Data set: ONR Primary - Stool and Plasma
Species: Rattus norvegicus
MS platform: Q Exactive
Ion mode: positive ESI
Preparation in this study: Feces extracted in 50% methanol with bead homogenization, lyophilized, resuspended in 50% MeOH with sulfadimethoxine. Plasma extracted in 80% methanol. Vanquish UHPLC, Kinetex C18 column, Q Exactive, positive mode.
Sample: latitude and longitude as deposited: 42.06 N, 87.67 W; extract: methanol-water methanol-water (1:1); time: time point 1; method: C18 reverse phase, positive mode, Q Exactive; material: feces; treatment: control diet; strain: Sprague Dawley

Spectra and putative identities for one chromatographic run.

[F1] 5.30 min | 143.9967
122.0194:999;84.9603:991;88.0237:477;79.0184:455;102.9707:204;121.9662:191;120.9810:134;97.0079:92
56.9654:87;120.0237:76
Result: Unknown.

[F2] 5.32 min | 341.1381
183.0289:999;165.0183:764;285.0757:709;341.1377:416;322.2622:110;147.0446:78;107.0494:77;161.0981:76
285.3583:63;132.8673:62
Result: Composition C20H21O5+; not identified further. Class: Flavonoids.
Peaks: 341.1377 precursor; 285.0757 C16H13O5+; 183.0289 C8H7O5+; 165.0183 C8H5O4+; 147.0446 C9H7O2+; 107.0494 C7H7O+

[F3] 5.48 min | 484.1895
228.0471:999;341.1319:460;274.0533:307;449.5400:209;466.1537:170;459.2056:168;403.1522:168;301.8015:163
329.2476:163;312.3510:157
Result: Unknown.

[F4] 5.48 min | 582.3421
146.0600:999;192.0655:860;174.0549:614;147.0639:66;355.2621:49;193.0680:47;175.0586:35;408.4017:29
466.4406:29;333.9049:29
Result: C34H48NO7+; most likely C34H47NO7 as [M+H]+. No structure assigned. Class: Steroids and steroid derivatives.
Possible structures for C34H47NO7 [M+H]+ (probability): CC(CCC(=O)O)C1CCC2C3C(O)CC4CC(OC(=O)CC5C(=O)Nc6ccccc65)CCC4(C)C3CC(O)C12C (in silico), p=0.17; something else, p=0.83
Peaks: 355.2621 C24H35O2+; 192.0655 C10H10NO3+; 174.0549 C10H8NO2+; 146.0600 C9H8NO+

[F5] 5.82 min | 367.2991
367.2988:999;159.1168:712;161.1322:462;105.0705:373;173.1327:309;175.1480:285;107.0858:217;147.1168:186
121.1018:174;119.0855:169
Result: Composition C26H39O+; not identified further.
Peaks: 367.2988 precursor; 175.1480 C13H19+; 173.1327 C13H17+; 161.1322 C12H17+; 159.1168 C12H15+; 147.1168 C11H15+; 121.1018 C9H13+; 119.0855 C9H11+; 107.0858 C8H11+; 105.0705 C8H9+

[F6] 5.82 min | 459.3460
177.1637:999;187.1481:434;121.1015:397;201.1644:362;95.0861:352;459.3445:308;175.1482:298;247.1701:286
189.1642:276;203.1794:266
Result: C29H47O4+; most likely C29H46O4 as [M+H]+. No structure assigned.
Peaks: 459.3445 precursor; 247.1701 C16H23O2+; 203.1794 C15H23+; 201.1644 C15H21+; 189.1642 C14H21+; 187.1481 C14H19+; 177.1637 C13H21+; 175.1482 C13H19+; 121.1015 C9H13+; 95.0861 C7H11+

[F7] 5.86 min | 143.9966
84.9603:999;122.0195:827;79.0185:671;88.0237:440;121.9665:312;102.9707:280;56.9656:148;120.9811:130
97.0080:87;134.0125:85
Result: No confident match or formula.

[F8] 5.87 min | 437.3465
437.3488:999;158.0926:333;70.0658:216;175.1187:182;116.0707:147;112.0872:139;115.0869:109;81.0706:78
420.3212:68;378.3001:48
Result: C24H45N4O3+; most likely C24H44N4O3 as [M+H]+. No structure assigned.
Peaks: 437.3488 precursor; 420.3212 C24H42N3O3+; 378.3001 C23H40NO3+; 175.1187 C6H15N4O2+; 158.0926 C6H12N3O2+; 116.0707 C5H10NO2+; 115.0869 C5H11N2O+; 112.0872 C5H10N3+; 81.0706 C6H9+; 70.0658 C4H8N+

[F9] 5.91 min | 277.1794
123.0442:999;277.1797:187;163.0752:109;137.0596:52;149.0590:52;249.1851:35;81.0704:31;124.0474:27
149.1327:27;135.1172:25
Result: Composition C17H25O3+; not identified further.
Peaks: 277.1797 precursor; 163.0752 C10H11O2+; 149.0590 C9H9O2+; 137.0596 C8H9O2+; 123.0442 C7H7O2+

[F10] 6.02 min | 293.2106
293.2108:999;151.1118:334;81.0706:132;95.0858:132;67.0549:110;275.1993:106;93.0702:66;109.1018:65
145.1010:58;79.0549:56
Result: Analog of FA 18:4; mass difference +15.9949, +O. That gives C18H28O3 ([M+H]+). The formula is firmer than the structure.
Peaks: 293.2108 precursor; 151.1118 C10H15O+; 145.1010 C11H13+; 109.1018 C8H13+; 95.0858 C7H11+; 93.0702 C7H9+; 81.0706 C6H9+; 79.0549 C6H7+; 67.0549 C5H7+

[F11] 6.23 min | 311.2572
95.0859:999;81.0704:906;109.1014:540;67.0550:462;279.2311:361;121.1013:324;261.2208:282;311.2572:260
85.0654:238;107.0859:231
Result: Composition C19H35O3+; not identified further.
Peaks: 311.2572 precursor; 279.2311 C18H31O2+; 261.2208 C18H29O+; 121.1013 C9H13+; 109.1014 C8H13+; 107.0859 C8H11+; 95.0859 C7H11+; 85.0654 C5H9O+; 81.0704 C6H9+; 67.0550 C5H7+

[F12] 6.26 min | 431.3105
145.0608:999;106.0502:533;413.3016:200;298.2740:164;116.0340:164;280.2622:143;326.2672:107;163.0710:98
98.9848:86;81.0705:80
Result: C22H43N2O6+; most likely C22H42N2O6 as [M+H]+. No structure assigned.
Possible structures for C22H42N2O6 [M+H]+ (probability): N-3-hydroxy-13-methyl-hexadecanoyl glycyl-serine, CC(C)CCCCCCCCCCCC(O)CC(=O)NCC(=O)NC(CO)C(=O)O, p=0.30; CCCCCCCCCCCCCCC(O)CC(=O)NCC(=O)NC(CO)C(=O)O (in silico), p=0.03; CCCC(C)CCCCCCCCCC(O)CC(=O)NCC(=O)NC(CO)C(=O)O, p=0.03; something else, p=0.64
Peaks: 413.3016 C22H41N2O5+; 298.2740 C18H36NO2+; 163.0710 C5H11N2O4+; 145.0608 C5H9N2O3+; 116.0340 C4H6NO3+; 106.0502 C3H8NO3+; 81.0705 C6H9+

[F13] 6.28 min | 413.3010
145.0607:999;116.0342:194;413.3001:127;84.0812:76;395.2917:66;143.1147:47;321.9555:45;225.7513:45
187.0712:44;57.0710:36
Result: Composition C22H41N2O5+; not identified further. This ion alone may not settle the call.
Peaks: 413.3001 precursor; 395.2917 C22H39N2O4+; 187.0712 C7H11N2O4+; 145.0607 C5H9N2O3+; 116.0342 C4H6NO3+; 84.0812 C5H10N+

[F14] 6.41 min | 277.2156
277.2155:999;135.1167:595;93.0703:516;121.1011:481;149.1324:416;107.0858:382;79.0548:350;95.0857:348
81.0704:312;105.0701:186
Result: [M+H-H2O]+ of FA 18:3;O, C18H30O3; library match, given at the level the spectrum supports.
Peaks: 277.2155 precursor; 149.1324 C11H17+; 135.1167 C10H15+; 121.1011 C9H13+; 107.0858 C8H11+; 105.0701 C8H9+; 95.0857 C7H11+; 93.0703 C7H9+; 81.0704 C6H9+; 79.0548 C6H7+

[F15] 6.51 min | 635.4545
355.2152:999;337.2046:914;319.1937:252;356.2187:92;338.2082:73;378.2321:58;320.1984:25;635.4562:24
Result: No annotation.

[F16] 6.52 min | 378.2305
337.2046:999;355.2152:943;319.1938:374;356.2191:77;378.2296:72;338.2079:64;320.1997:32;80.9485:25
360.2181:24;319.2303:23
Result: No annotation.

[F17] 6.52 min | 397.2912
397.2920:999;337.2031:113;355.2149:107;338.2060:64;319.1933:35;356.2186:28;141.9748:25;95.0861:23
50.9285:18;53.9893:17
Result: Unassigned.

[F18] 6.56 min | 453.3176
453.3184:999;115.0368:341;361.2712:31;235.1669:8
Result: Composition C24H46NaO6+; not identified further.
Peaks: 453.3184 precursor; 361.2712 C21H38NaO3+; 115.0368 C3H8NaO3+

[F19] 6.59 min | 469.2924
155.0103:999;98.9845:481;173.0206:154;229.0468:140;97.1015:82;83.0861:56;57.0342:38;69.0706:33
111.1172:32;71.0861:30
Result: [M+H]+ of LPG O-16:1, C22H45O8P.
Peaks: 229.0468 C6H14O7P+; 173.0206 C3H10O6P+; 155.0103 C3H8O5P+; 98.9845 H4O4P+; 97.1015 C7H13+; 83.0861 C6H11+

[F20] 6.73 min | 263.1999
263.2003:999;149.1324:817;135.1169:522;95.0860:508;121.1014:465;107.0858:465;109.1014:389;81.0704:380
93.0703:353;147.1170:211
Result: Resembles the [M+H-H2O]+ spectrum of FA 18:3;O (m/z 277.2162); the precursor differs by -CH2. That gives C17H27O2+. The scaffold is a hypothesis.
Peaks: 263.2003 precursor; 149.1324 C11H17+; 147.1170 C11H15+; 135.1169 C10H15+; 121.1014 C9H13+; 109.1014 C8H13+; 107.0858 C8H11+; 95.0860 C7H11+; 93.0703 C7H9+; 81.0704 C6H9+

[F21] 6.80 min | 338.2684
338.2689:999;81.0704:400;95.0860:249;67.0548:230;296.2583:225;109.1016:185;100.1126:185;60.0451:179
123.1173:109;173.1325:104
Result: Composition C20H36NO3+; not identified further.
Peaks: 338.2689 precursor; 296.2583 C18H34NO2+; 173.1325 C13H17+; 123.1173 C9H15+; 109.1016 C8H13+; 100.1126 C6H14N+; 95.0860 C7H11+; 81.0704 C6H9+; 67.0548 C5H7+; 60.0451 C2H6NO+

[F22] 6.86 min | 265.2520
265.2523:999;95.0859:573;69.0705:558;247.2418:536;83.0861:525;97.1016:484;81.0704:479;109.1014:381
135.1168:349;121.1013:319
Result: Composition C18H33O+; not identified further.
Peaks: 265.2523 precursor; 247.2418 C18H31+; 135.1168 C10H15+; 121.1013 C9H13+; 109.1014 C8H13+; 97.1016 C7H13+; 95.0859 C7H11+; 83.0861 C6H11+; 81.0704 C6H9+; 69.0705 C5H9+

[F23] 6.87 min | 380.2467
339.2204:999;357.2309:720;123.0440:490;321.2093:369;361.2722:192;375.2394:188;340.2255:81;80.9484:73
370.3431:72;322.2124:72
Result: Unassigned.

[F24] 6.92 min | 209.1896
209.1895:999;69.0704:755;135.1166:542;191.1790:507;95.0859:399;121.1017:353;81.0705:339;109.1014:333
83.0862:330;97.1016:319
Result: Composition C14H25O+; not identified further.
Peaks: 209.1895 precursor; 191.1790 C14H23+; 135.1166 C10H15+; 121.1017 C9H13+; 109.1014 C8H13+; 97.1016 C7H13+; 95.0859 C7H11+; 83.0862 C6H11+; 81.0705 C6H9+; 69.0704 C5H9+

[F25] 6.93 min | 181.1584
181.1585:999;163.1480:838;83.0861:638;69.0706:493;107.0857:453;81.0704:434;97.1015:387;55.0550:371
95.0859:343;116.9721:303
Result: Composition C12H21O+; not identified further.
Peaks: 181.1585 precursor; 163.1480 C12H19+; 107.0857 C8H11+; 97.1015 C7H13+; 95.0859 C7H11+; 83.0861 C6H11+; 81.0704 C6H9+; 69.0706 C5H9+; 55.0550 C4H7+

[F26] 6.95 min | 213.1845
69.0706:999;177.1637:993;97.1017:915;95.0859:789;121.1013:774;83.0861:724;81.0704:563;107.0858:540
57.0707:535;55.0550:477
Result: Composition C13H25O2+; not identified further.
Possible structures (probability): 13-Hydroxytridecanoic acid, O=C(O)CCCCCCCCCCCCO as [M+H-H2O]+, p=0.04; delta-Tridecalactone, CCCCCCCCC1CCCC(=O)O1 as [M+H]+, p=0.04; 8-hydroxytridecanoic acid, CCCCCC(O)CCCCCCC(=O)O as [M+H-H2O]+, p=0.03; something else, p=0.89
Peaks: 177.1637 C13H21+; 107.0858 C8H11+; 97.1017 C7H13+; 95.0859 C7H11+; 83.0861 C6H11+; 81.0704 C6H9+; 69.0706 C5H9+; 57.0707 C4H9+; 55.0550 C4H7+

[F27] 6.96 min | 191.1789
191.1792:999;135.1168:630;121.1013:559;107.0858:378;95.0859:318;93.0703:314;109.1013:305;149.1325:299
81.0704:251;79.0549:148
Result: Composition C14H23+; not identified further.
Peaks: 191.1792 precursor; 149.1325 C11H17+; 135.1168 C10H15+; 121.1013 C9H13+; 109.1013 C8H13+; 107.0858 C8H11+; 95.0859 C7H11+; 93.0703 C7H9+; 81.0704 C6H9+; 79.0549 C6H7+

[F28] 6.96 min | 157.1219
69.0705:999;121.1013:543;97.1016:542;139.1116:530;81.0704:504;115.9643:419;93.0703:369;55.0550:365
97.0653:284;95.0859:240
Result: C9H17O2+; most likely C9H16O2 as [M+H]+. No structure assigned.
Possible structures for C9H16O2 [M+H]+ (probability): Delta-nonalactone, CCCCC1CCCC(=O)O1, p=0.10; Allyl hexanoate, C=CCOC(=O)CCCCC, p=0.08; Hept-trans-2-en-1-yl acetate, CCCCC=CCOC(C)=O, p=0.06; 8-ethyloxocan-2-one, CCC1CCCCCC(=O)O1, p=0.06; -Nonanolactone, CCCCCC1CCC(=O)O1, p=0.05; something else, p=0.65
Peaks: 139.1116 C9H15O+; 121.1013 C9H13+; 97.1016 C7H13+; 97.0653 C6H9O+; 95.0859 C7H11+; 93.0703 C7H9+; 81.0704 C6H9+; 69.0705 C5H9+; 55.0550 C4H7+

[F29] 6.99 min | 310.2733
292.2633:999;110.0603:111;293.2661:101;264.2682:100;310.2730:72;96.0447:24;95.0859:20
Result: Composition C19H36NO2+; not identified further.
Peaks: 310.2730 precursor; 292.2633 C19H34NO+; 264.2682 C18H34N+; 110.0603 C6H8NO+

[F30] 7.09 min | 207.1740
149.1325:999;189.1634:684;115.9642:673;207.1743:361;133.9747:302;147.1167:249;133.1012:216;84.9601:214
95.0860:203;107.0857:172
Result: Composition C14H23O+; not identified further.
Peaks: 207.1743 precursor; 189.1634 C14H21+; 149.1325 C11H17+; 147.1167 C11H15+; 133.1012 C10H13+; 107.0857 C8H11+; 95.0860 C7H11+
